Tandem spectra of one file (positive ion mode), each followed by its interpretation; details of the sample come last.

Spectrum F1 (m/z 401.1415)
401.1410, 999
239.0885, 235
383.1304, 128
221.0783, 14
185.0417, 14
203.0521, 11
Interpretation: Likely formula C16H26O10 ([M+Na]+, ion C16H26NaO10+). (p = 0.99). Retention time: 235 s.
Peaks:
  185.0417 C6H10NaO5+
  203.0521 C6H12NaO6+ loss of C10H14O4
  221.0783 C10H14NaO4+ loss of C6H12O6
  239.0885 C10H16NaO5+ loss of C6H10O5
  383.1304 C16H24NaO9+ loss of H2O
  401.1410 C16H26NaO10+ precursor

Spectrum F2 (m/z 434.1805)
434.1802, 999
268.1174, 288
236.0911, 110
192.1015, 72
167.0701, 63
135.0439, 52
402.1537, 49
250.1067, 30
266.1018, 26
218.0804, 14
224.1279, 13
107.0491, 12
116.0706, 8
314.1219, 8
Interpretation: Tentative composition C22H28NO8+. (p = 0.66). Retention time: 232 s.
Peaks:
  107.0491 C7H7O+
  135.0439 C8H7O2+
  167.0701 C9H11O3+
  192.1015 C11H14NO2+
  218.0804 C12H12NO3+
  224.1279 C12H18NO3+
  236.0911 C12H14NO4+ loss of C10H14O4
  250.1067 C13H16NO4+ loss of C9H12O4
  266.1018 C13H16NO5+ loss of C9H12O3
  268.1174 C13H18NO5+ loss of C9H10O3
  402.1537 C21H24NO7+ loss of CH4O
  434.1802 C22H28NO8+ precursor

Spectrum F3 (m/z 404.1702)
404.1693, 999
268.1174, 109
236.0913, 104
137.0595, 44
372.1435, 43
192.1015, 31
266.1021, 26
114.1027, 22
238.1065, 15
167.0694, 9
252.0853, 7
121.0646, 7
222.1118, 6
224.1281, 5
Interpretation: Composition C21H26NO7+; not identified further. (p = 0.99). Retention time: 247 s.
Peaks:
  121.0646 C8H9O+
  137.0595 C8H9O2+
  167.0694 C9H11O3+
  192.1015 C11H14NO2+
  222.1118 C12H16NO3+ loss of C9H10O4
  224.1281 C12H18NO3+ loss of C9H8O4
  236.0913 C12H14NO4+ loss of C9H12O3
  238.1065 C12H16NO4+ loss of C9H10O3
  252.0853 C12H14NO5+ loss of C9H12O2
  266.1021 C13H16NO5+ loss of C8H10O2
  268.1174 C13H18NO5+ loss of C8H8O2
  372.1435 C20H22NO6+ loss of CH4O
  404.1693 C21H26NO7+ precursor

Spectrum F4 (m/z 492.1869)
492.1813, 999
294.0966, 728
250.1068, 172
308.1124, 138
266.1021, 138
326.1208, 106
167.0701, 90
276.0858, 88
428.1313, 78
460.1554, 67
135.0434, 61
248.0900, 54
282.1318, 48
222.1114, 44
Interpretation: Not annotated. Retention time: 251 s.

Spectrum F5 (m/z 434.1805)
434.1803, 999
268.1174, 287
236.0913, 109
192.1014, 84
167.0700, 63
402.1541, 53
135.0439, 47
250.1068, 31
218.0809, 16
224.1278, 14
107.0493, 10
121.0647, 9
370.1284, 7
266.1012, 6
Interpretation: Tentative composition C22H28NO8+. (p = 0.66). Retention time: 235 s.
Peaks:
  135.0439 C8H7O2+
  167.0700 C9H11O3+
  192.1014 C11H14NO2+
  218.0809 C12H12NO3+
  224.1278 C12H18NO3+
  236.0913 C12H14NO4+ loss of C10H14O4
  250.1068 C13H16NO4+ loss of C9H12O4
  268.1174 C13H18NO5+ loss of C9H10O3
  402.1541 C21H24NO7+ loss of CH4O
  434.1803 C22H28NO8+ precursor

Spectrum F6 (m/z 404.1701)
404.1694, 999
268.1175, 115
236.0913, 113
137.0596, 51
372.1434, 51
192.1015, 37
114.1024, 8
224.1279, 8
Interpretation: Composition C21H26NO7+; not identified further. (p = 0.99). Retention time: 237 s.
Peaks:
  137.0596 C8H9O2+
  192.1015 C11H14NO2+
  224.1279 C12H18NO3+ loss of C9H8O4
  236.0913 C12H14NO4+ loss of C9H12O3
  268.1175 C13H18NO5+ loss of C8H8O2
  372.1434 C20H22NO6+ loss of CH4O
  404.1694 C21H26NO7+ precursor

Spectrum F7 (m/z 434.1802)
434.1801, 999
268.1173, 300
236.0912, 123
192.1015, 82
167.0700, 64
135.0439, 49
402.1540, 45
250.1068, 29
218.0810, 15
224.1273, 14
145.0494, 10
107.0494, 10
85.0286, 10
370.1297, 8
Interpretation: Tentative composition C22H28NO8+. (p = 0.66). Retention time: 247 s.
Peaks:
  135.0439 C8H7O2+
  167.0700 C9H11O3+
  192.1015 C11H14NO2+
  218.0810 C12H12NO3+
  224.1273 C12H18NO3+
  236.0912 C12H14NO4+ loss of C10H14O4
  250.1068 C13H16NO4+ loss of C9H12O4
  268.1173 C13H18NO5+ loss of C9H10O3
  402.1540 C21H24NO7+ loss of CH4O
  434.1801 C22H28NO8+ precursor

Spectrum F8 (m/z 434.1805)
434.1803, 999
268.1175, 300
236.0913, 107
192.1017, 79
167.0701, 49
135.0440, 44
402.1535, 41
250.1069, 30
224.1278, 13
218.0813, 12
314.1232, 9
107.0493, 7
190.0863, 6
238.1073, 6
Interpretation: Tentative composition C22H28NO8+. (p = 0.66). Retention time: 238 s.
Peaks:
  135.0440 C8H7O2+
  167.0701 C9H11O3+
  192.1017 C11H14NO2+
  224.1278 C12H18NO3+
  236.0913 C12H14NO4+ loss of C10H14O4
  250.1069 C13H16NO4+ loss of C9H12O4
  268.1175 C13H18NO5+ loss of C9H10O3
  402.1535 C21H24NO7+ loss of CH4O
  434.1803 C22H28NO8+ precursor

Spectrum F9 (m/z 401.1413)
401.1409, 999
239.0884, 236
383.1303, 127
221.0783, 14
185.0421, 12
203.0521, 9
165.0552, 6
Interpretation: Likely formula C16H26O10 ([M+Na]+, ion C16H26NaO10+). (p = 0.99). Retention time: 236 s.
Peaks:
  185.0421 C6H10NaO5+
  221.0783 C10H14NaO4+ loss of C6H12O6
  239.0884 C10H16NaO5+ loss of C6H10O5
  383.1303 C16H24NaO9+ loss of H2O
  401.1409 C16H26NaO10+ precursor

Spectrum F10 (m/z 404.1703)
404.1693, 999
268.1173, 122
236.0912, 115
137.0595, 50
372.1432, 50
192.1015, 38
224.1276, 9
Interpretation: Composition C21H26NO7+; not identified further. (p = 0.99). Retention time: 252 s.
Peaks:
  137.0595 C8H9O2+
  192.1015 C11H14NO2+
  224.1276 C12H18NO3+ loss of C9H8O4
  236.0912 C12H14NO4+ loss of C9H12O3
  268.1173 C13H18NO5+ loss of C8H8O2
  372.1432 C20H22NO6+ loss of CH4O
  404.1693 C21H26NO7+ precursor

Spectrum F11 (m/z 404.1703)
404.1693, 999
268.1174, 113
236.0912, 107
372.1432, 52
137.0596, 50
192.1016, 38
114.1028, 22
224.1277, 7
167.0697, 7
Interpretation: Composition C21H26NO7+; not identified further. (p = 0.99). Retention time: 243 s.
Peaks:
  137.0596 C8H9O2+
  167.0697 C9H11O3+
  192.1016 C11H14NO2+
  224.1277 C12H18NO3+ loss of C9H8O4
  236.0912 C12H14NO4+ loss of C9H12O3
  268.1174 C13H18NO5+ loss of C8H8O2
  372.1432 C20H22NO6+ loss of CH4O
  404.1693 C21H26NO7+ precursor

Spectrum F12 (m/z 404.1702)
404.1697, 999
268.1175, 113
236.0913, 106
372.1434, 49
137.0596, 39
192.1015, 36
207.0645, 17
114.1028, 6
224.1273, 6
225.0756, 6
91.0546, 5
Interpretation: Composition C21H26NO7+; not identified further. (p = 0.99). Retention time: 235 s.
Peaks:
  91.0546 C7H7+
  137.0596 C8H9O2+
  192.1015 C11H14NO2+
  207.0645 C11H11O4+ loss of C10H15NO3
  224.1273 C12H18NO3+ loss of C9H8O4
  225.0756 C11H13O5+ loss of C10H13NO2
  236.0913 C12H14NO4+ loss of C9H12O3
  268.1175 C13H18NO5+ loss of C8H8O2
  372.1434 C20H22NO6+ loss of CH4O
  404.1697 C21H26NO7+ precursor

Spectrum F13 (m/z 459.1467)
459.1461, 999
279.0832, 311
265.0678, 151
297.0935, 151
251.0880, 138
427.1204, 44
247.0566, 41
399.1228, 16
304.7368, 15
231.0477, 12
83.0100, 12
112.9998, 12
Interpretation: Likely formula C18H28O12 ([M+Na]+, ion C18H28NaO12+). Class: Prenol lipids. (p = 0.95). Retention time: 232 s.
Peaks:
  247.0566 C11H12NaO5+
  251.0880 C11H16NaO5+
  265.0678 C11H14NaO6+ loss of C7H14O6
  279.0832 C12H16NaO6+ loss of C6H12O6
  297.0935 C12H18NaO7+ loss of C6H10O5
  427.1204 C17H24NaO11+ loss of CH4O
  459.1461 C18H28NaO12+ precursor

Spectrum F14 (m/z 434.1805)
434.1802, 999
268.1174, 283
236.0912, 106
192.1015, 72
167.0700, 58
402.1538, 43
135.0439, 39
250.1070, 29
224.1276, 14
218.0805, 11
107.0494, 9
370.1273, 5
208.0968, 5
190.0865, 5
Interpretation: Tentative composition C22H28NO8+. (p = 0.66). Retention time: 237 s.
Peaks:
  135.0439 C8H7O2+
  167.0700 C9H11O3+
  192.1015 C11H14NO2+
  224.1276 C12H18NO3+
  236.0912 C12H14NO4+ loss of C10H14O4
  250.1070 C13H16NO4+ loss of C9H12O4
  268.1174 C13H18NO5+ loss of C9H10O3
  402.1538 C21H24NO7+ loss of CH4O
  434.1802 C22H28NO8+ precursor

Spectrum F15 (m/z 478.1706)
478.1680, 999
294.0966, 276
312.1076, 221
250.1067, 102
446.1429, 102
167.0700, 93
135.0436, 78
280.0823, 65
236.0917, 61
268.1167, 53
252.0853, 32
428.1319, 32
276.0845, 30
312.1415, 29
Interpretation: The ion is best explained as C23H28NO10+. Retention time: 245 s.
Peaks:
  135.0436 C8H7O2+
  167.0700 C9H11O3+
  236.0917 C12H14NO4+
  250.1067 C13H16NO4+
  252.0853 C12H14NO5+
  268.1167 C13H18NO5+
  276.0845 C11H16O8+•
  294.0966 C14H16NO6+ loss of C9H12O4
  312.1076 C14H18NO7+ loss of C9H10O3
  428.1319 C22H22NO8+ loss of CH6O2
  446.1429 C22H24NO9+ loss of CH4O
  478.1680 C23H28NO10+ precursor

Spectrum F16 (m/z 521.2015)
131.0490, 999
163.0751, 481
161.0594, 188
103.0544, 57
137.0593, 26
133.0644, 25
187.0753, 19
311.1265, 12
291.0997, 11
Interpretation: Composition C26H33O11+; not identified further. (p = 1.00). Retention time: 232 s.
Peaks:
  103.0544 C8H7+
  131.0490 C9H7O+
  161.0594 C10H9O2+
  163.0751 C10H11O2+

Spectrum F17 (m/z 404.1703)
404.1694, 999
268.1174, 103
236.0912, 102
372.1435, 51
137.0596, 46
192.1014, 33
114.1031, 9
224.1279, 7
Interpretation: Composition C21H26NO7+; not identified further. (p = 0.99). Retention time: 238 s.
Peaks:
  137.0596 C8H9O2+
  192.1014 C11H14NO2+
  224.1279 C12H18NO3+ loss of C9H8O4
  236.0912 C12H14NO4+ loss of C9H12O3
  268.1174 C13H18NO5+ loss of C8H8O2
  372.1435 C20H22NO6+ loss of CH4O
  404.1694 C21H26NO7+ precursor

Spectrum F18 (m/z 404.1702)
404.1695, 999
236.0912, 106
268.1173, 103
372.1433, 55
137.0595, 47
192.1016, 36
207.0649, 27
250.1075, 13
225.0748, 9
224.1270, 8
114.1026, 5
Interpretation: Composition C21H26NO7+; not identified further. (p = 0.99). Retention time: 236 s.
Peaks:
  137.0595 C8H9O2+
  192.1016 C11H14NO2+
  207.0649 C11H11O4+ loss of C10H15NO3
  224.1270 C12H18NO3+ loss of C9H8O4
  225.0748 C11H13O5+ loss of C10H13NO2
  236.0912 C12H14NO4+ loss of C9H12O3
  250.1075 C13H16NO4+ loss of C8H10O3
  268.1173 C13H18NO5+ loss of C8H8O2
  372.1433 C20H22NO6+ loss of CH4O
  404.1695 C21H26NO7+ precursor

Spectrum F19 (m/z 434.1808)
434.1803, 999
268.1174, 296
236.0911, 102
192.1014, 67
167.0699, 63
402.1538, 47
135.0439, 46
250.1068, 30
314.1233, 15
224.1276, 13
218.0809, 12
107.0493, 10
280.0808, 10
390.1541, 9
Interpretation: Tentative composition C22H28NO8+. (p = 0.66). Retention time: 240 s.
Peaks:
  135.0439 C8H7O2+
  167.0699 C9H11O3+
  192.1014 C11H14NO2+
  224.1276 C12H18NO3+
  236.0911 C12H14NO4+ loss of C10H14O4
  250.1068 C13H16NO4+ loss of C9H12O4
  268.1174 C13H18NO5+ loss of C9H10O3
  314.1233 C14H20NO7+ loss of C8H8O
  402.1538 C21H24NO7+ loss of CH4O
  434.1803 C22H28NO8+ precursor

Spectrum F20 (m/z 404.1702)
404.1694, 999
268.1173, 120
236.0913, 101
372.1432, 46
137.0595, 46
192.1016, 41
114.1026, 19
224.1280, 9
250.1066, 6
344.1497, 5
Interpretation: Composition C21H26NO7+; not identified further. (p = 0.99). Retention time: 244 s.
Peaks:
  137.0595 C8H9O2+
  192.1016 C11H14NO2+
  224.1280 C12H18NO3+ loss of C9H8O4
  236.0913 C12H14NO4+ loss of C9H12O3
  250.1066 C13H16NO4+ loss of C8H10O3
  268.1173 C13H18NO5+ loss of C8H8O2
  344.1497 C19H22NO5+ loss of C2H4O2
  372.1432 C20H22NO6+ loss of CH4O
  404.1694 C21H26NO7+ precursor

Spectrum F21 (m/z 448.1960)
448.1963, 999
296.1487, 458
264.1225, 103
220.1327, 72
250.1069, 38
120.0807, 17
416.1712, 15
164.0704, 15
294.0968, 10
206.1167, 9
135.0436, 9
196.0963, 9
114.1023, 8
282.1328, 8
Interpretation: Tentative composition C23H30NO8+. (p = 0.84). Retention time: 237 s.
Peaks:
  220.1327 C13H18NO2+
  250.1069 C13H16NO4+ loss of C10H14O4
  264.1225 C14H18NO4+ loss of C9H12O4
  296.1487 C15H22NO5+ loss of C8H8O3
  448.1963 C23H30NO8+ precursor

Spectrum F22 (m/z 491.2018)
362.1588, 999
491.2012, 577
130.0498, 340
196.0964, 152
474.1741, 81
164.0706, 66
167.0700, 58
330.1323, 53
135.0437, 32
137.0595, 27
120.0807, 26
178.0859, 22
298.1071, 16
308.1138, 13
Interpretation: Formula C24H27NO9 ([M+NH4]+), rings plus double bonds: 12. No structure assigned. Retention time: 237 s.
Peaks:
  130.0498 C5H8NO3+
  164.0706 C9H10NO2+
  167.0700 C9H11O3+
  196.0964 C10H14NO3+
  330.1323 C18H20NO5+ loss of C6H11NO4
  362.1588 C19H24NO6+ loss of C5H7NO3
  474.1741 C24H28NO9+ loss of NH3
  491.2012 C24H31N2O9+ precursor

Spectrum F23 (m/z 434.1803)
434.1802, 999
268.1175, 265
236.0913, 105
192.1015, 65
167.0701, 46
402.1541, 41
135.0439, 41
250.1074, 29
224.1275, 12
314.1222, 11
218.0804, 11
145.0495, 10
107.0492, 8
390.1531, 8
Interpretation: Tentative composition C22H28NO8+. (p = 0.66). Retention time: 243 s.
Peaks:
  135.0439 C8H7O2+
  167.0701 C9H11O3+
  192.1015 C11H14NO2+
  224.1275 C12H18NO3+
  236.0913 C12H14NO4+ loss of C10H14O4
  250.1074 C13H16NO4+ loss of C9H12O4
  268.1175 C13H18NO5+ loss of C9H10O3
  314.1222 C14H20NO7+ loss of C8H8O
  402.1541 C21H24NO7+ loss of CH4O
  434.1802 C22H28NO8+ precursor

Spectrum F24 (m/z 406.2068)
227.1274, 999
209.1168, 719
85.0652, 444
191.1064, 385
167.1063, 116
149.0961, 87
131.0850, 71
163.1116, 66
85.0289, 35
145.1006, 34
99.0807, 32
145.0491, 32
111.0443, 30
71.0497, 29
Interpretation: Level 2: 12:4+3O fatty acyl hexoside | C18H28O9 | [M+NH4]+ | C(=O)(O)CC1CCC(=O)C1CC=CCCOC1OC(CO)C(O)C(O)C1O A positional isomer or stereoisomer could give the same spectrum. Retention time: 234 s.
Peaks:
  71.0497 C4H7O+
  85.0289 C4H5O2+
  85.0652 C5H9O+
  99.0807 C6H11O+
  111.0443 C6H7O2+
  131.0850 C10H11+
  145.0491 C6H9O4+
  145.1006 C11H13+
  149.0961 C10H13O+
  163.1116 C11H15O+
  167.1063 C10H15O2+
  191.1064 C12H15O2+
  209.1168 C12H17O3+ loss of C6H15NO6
  227.1274 C12H19O4+ loss of C6H13NO5

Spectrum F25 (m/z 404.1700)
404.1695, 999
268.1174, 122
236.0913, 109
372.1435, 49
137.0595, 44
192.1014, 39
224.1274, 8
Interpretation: Composition C21H26NO7+; not identified further. (p = 0.99). Retention time: 253 s.
Peaks:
  137.0595 C8H9O2+
  192.1014 C11H14NO2+
  224.1274 C12H18NO3+ loss of C9H8O4
  236.0913 C12H14NO4+ loss of C9H12O3
  268.1174 C13H18NO5+ loss of C8H8O2
  372.1435 C20H22NO6+ loss of CH4O
  404.1695 C21H26NO7+ precursor

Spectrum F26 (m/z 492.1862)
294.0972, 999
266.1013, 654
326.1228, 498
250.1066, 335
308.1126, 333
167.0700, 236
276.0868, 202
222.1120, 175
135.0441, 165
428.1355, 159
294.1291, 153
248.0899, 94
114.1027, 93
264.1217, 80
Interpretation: Unknown. Retention time: 250 s.

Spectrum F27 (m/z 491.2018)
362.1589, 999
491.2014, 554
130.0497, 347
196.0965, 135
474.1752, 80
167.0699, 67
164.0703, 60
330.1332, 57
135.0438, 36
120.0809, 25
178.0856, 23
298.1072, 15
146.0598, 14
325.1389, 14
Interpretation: Best formula C24H27NO9 as [M+NH4]+; not identified further. Retention time: 236 s.
Peaks:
  130.0497 C5H8NO3+
  164.0703 C9H10NO2+
  167.0699 C9H11O3+
  196.0965 C10H14NO3+
  330.1332 C18H20NO5+ loss of C6H11NO4
  362.1589 C19H24NO6+ loss of C5H7NO3
  474.1752 C24H28NO9+ loss of NH3
  491.2014 C24H31N2O9+ precursor

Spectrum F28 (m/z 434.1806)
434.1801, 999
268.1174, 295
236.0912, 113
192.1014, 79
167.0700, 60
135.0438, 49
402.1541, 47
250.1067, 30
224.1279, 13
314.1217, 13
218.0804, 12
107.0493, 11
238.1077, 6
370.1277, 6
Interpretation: Tentative composition C22H28NO8+. (p = 0.66). Retention time: 239 s.
Peaks:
  135.0438 C8H7O2+
  167.0700 C9H11O3+
  192.1014 C11H14NO2+
  218.0804 C12H12NO3+
  224.1279 C12H18NO3+
  236.0912 C12H14NO4+ loss of C10H14O4
  250.1067 C13H16NO4+ loss of C9H12O4
  268.1174 C13H18NO5+ loss of C9H10O3
  402.1541 C21H24NO7+ loss of CH4O
  434.1801 C22H28NO8+ precursor

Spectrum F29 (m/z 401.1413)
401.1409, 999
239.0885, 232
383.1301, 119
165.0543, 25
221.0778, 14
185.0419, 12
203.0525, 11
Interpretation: Likely formula C16H26O10 ([M+Na]+, ion C16H26NaO10+). (p = 0.99). Retention time: 237 s.
Peaks:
  165.0543 C9H9O3+
  185.0419 C6H10NaO5+
  203.0525 C6H12NaO6+ loss of C10H14O4
  221.0778 C10H14NaO4+ loss of C6H12O6
  239.0885 C10H16NaO5+ loss of C6H10O5
  383.1301 C16H24NaO9+ loss of H2O
  401.1409 C16H26NaO10+ precursor

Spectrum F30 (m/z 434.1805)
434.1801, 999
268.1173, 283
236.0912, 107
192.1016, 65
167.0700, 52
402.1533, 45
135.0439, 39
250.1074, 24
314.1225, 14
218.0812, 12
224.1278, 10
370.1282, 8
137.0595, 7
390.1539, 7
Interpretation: Tentative composition C22H28NO8+. (p = 0.66). Retention time: 242 s.
Peaks:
  135.0439 C8H7O2+
  167.0700 C9H11O3+
  192.1016 C11H14NO2+
  218.0812 C12H12NO3+
  236.0912 C12H14NO4+ loss of C10H14O4
  250.1074 C13H16NO4+ loss of C9H12O4
  268.1173 C13H18NO5+ loss of C9H10O3
  314.1225 C14H20NO7+ loss of C8H8O
  402.1533 C21H24NO7+ loss of CH4O
  434.1801 C22H28NO8+ precursor

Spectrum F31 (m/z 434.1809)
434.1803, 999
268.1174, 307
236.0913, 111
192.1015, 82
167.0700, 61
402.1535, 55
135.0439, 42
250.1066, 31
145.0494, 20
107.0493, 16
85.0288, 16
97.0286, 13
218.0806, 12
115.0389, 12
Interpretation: Tentative composition C22H28NO8+. (p = 0.66). Retention time: 250 s.
Peaks:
  85.0288 C4H5O2+
  97.0286 C5H5O2+
  107.0493 C7H7O+
  135.0439 C8H7O2+
  145.0494 C6H9O4+
  167.0700 C9H11O3+
  192.1015 C11H14NO2+
  218.0806 C12H12NO3+
  236.0913 C12H14NO4+ loss of C10H14O4
  250.1066 C13H16NO4+ loss of C9H12O4
  268.1174 C13H18NO5+ loss of C9H10O3
  402.1535 C21H24NO7+ loss of CH4O
  434.1803 C22H28NO8+ precursor

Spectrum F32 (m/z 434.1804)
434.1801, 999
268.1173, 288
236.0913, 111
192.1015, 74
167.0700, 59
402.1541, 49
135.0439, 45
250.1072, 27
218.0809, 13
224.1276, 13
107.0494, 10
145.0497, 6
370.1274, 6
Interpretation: Tentative composition C22H28NO8+. (p = 0.66). Retention time: 248 s.
Peaks:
  135.0439 C8H7O2+
  167.0700 C9H11O3+
  192.1015 C11H14NO2+
  218.0809 C12H12NO3+
  224.1276 C12H18NO3+
  236.0913 C12H14NO4+ loss of C10H14O4
  250.1072 C13H16NO4+ loss of C9H12O4
  268.1173 C13H18NO5+ loss of C9H10O3
  402.1541 C21H24NO7+ loss of CH4O
  434.1801 C22H28NO8+ precursor

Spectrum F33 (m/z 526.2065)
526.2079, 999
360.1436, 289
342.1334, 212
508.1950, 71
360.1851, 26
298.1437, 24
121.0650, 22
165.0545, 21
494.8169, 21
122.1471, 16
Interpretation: The ion is best explained as C28H32NO9+. Retention time: 248 s.
Peaks:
  121.0650 C8H9O+
  165.0545 C9H9O3+
  298.1437 C18H20NO3+
  342.1334 C19H20NO5+ loss of C9H12O4
  360.1436 C19H22NO6+ loss of C9H10O3
  508.1950 C28H30NO8+ loss of H2O
  526.2079 C28H32NO9+ precursor

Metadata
Species: Olea europaea
Mass spectrometer: Orbitrap Fusion
Study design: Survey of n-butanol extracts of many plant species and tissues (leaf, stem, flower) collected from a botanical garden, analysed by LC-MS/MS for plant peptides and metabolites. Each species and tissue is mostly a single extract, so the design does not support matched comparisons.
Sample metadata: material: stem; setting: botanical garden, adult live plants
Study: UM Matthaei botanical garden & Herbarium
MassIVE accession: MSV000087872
